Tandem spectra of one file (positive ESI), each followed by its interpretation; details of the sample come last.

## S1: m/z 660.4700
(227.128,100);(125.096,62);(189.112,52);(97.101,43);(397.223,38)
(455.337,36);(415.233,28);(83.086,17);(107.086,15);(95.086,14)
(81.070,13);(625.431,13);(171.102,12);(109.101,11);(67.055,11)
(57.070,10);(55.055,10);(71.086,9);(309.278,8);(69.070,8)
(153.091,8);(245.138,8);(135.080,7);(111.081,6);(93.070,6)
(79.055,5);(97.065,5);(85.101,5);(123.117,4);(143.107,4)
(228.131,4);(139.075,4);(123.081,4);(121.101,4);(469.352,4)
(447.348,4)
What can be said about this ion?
Ion C35H66NO10+, likely [M+NH4]+ of C35H62O10; structure open. Retention time: 5.7 min.
Fragment ions: 55.055 = C4H7+; 57.070 = C4H9+; 67.055 = C5H7+; 69.070 = C5H9+; 71.086 = C5H11+; 79.055 = C6H7+; 81.070 = C6H9+; 83.086 = C6H11+; 85.101 = C6H13+; 93.070 = C7H9+; 95.086 = C7H11+; 97.065 = C6H9O+; 97.101 = C7H13+; 107.086 = C8H11+; 109.101 = C8H13+; 111.081 = C7H11O+; 123.117 = C9H15+; 139.075 = C8H11O2+; 143.107 = C8H15O2+; 153.091 = C9H13O2+; 171.102 = C9H15O3+; 189.112 = C9H17O4+; 227.128 = C12H19O4+; 245.138 = C12H21O5+; 309.278 = C20H37O2+; 415.233 = C21H35O8+; 455.337 = C26H47O6+; 625.431 = C35H61O9+ (H2O + NH3 lost)

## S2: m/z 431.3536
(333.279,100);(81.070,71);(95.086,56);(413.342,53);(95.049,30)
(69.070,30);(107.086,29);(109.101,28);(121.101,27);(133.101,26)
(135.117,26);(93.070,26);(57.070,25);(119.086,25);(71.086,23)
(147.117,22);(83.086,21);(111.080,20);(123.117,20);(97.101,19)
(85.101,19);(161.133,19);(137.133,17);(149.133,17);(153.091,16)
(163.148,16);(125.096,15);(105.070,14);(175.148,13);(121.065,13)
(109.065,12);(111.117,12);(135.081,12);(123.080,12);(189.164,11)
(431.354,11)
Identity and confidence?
Tentative composition C28H47O3+. Retention time: 5.7 min.
Fragment ions: 57.070 = C4H9+; 69.070 = C5H9+; 71.086 = C5H11+; 81.070 = C6H9+; 83.086 = C6H11+; 85.101 = C6H13+; 93.070 = C7H9+; 95.049 = C6H7O+; 95.086 = C7H11+; 97.101 = C7H13+; 105.070 = C8H9+; 107.086 = C8H11+; 109.065 = C7H9O+; 109.101 = C8H13+; 111.080 = C7H11O+; 111.117 = C8H15+; 119.086 = C9H11+; 121.065 = C8H9O+; 123.117 = C9H15+; 135.117 = C10H15+; 137.133 = C10H17+; 147.117 = C11H15+; 149.133 = C11H17+; 153.091 = C9H13O2+; 161.133 = C12H17+; 163.148 = C12H19+; 175.148 = C13H19+; 189.164 = C14H21+; 333.279 = C22H37O2+ (C6H10O lost); 413.342 = C28H45O2+ (H2O lost); 431.354 = C28H47O3+ precursor

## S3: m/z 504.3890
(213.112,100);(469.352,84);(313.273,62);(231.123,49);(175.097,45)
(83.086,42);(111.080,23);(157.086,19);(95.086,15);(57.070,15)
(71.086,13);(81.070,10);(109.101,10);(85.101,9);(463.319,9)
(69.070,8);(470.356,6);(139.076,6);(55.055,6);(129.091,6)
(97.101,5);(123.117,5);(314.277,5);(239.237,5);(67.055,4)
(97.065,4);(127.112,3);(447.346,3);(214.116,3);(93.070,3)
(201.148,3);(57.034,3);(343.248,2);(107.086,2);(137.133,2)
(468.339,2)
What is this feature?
Ion C27H54NO7+, likely [M+NH4]+ of C27H50O7; structure open. Class: Glycerolipids. Retention time: 5.7 min.
Fragment ions: 55.055 = C4H7+; 57.070 = C4H9+; 67.055 = C5H7+; 69.070 = C5H9+; 71.086 = C5H11+; 81.070 = C6H9+; 83.086 = C6H11+; 85.101 = C6H13+; 95.086 = C7H11+; 97.101 = C7H13+; 109.101 = C8H13+; 111.080 = C7H11O+; 123.117 = C9H15+; 129.091 = C7H13O2+; 139.076 = C8H11O2+; 157.086 = C8H13O3+; 175.097 = C8H15O4+; 213.112 = C11H17O4+; 231.123 = C11H19O5+; 239.237 = C16H31O+; 313.273 = C19H37O3+ (C8H17NO4 lost); 469.352 = C27H49O6+ (H2O + NH3 lost)

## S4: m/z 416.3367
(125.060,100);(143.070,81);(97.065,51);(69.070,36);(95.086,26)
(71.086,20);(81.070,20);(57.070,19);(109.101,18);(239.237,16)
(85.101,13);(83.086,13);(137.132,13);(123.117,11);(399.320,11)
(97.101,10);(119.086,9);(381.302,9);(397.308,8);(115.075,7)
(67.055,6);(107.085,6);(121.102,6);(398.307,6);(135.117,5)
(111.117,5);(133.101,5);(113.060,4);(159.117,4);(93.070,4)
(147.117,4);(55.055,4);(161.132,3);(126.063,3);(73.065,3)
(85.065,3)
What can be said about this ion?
Ion C23H46NO5+, likely [M+NH4]+ of C23H42O5; structure open. Retention time: 5.8 min.
Fragment ions: 57.070 = C4H9+; 67.055 = C5H7+; 69.070 = C5H9+; 71.086 = C5H11+; 81.070 = C6H9+; 83.086 = C6H11+; 85.101 = C6H13+; 95.086 = C7H11+; 97.065 = C6H9O+; 97.101 = C7H13+; 107.085 = C8H11+; 109.101 = C8H13+; 111.117 = C8H15+; 113.060 = C6H9O2+; 115.075 = C6H11O2+; 119.086 = C9H11+; 123.117 = C9H15+; 125.060 = C7H9O2+; 135.117 = C10H15+; 137.132 = C10H17+; 143.070 = C7H11O3+; 159.117 = C12H15+; 239.237 = C16H31O+ (C7H15NO4 lost); 381.302 = C23H41O4+ (H2O + NH3 lost)

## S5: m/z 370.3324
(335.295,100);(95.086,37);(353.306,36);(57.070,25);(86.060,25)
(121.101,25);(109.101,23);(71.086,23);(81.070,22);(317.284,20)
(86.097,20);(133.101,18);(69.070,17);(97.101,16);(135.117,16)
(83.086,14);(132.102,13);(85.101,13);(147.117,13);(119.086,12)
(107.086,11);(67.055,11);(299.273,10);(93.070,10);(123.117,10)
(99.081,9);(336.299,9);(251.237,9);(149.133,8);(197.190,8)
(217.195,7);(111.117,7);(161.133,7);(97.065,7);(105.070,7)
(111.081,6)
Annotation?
Ion formula C22H44NO3+; adduct and structure open. Retention time: 5.7 min.
Fragment ions: 57.070 = C4H9+; 67.055 = C5H7+; 69.070 = C5H9+; 71.086 = C5H11+; 81.070 = C6H9+; 83.086 = C6H11+; 85.101 = C6H13+; 93.070 = C7H9+; 95.086 = C7H11+; 97.065 = C6H9O+; 97.101 = C7H13+; 99.081 = C6H11O+; 105.070 = C8H9+; 107.086 = C8H11+; 109.101 = C8H13+; 111.081 = C7H11O+; 111.117 = C8H15+; 119.086 = C9H11+; 123.117 = C9H15+; 135.117 = C10H15+; 147.117 = C11H15+; 149.133 = C11H17+; 161.133 = C12H17+; 197.190 = C13H25O+ (C9H19NO2 lost); 251.237 = C17H31O+ (C5H13NO2 lost); 299.273 = C22H35+ (H9NO3 lost); 317.284 = C22H37O+ (2 H2O + NH3 lost); 335.295 = C22H39O2+ (H2O + NH3 lost); 353.306 = C22H41O3+ (NH3 lost)

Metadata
Sample origin: Homo sapiens
Mass spectrometer: Q Exactive
Sample metadata: material: anal region; clinical group: healthy; method: C18 positive ESI, Q Exactive; extract: ethanol-water (9:1)
Title: Amerindians UrbanizationGradient
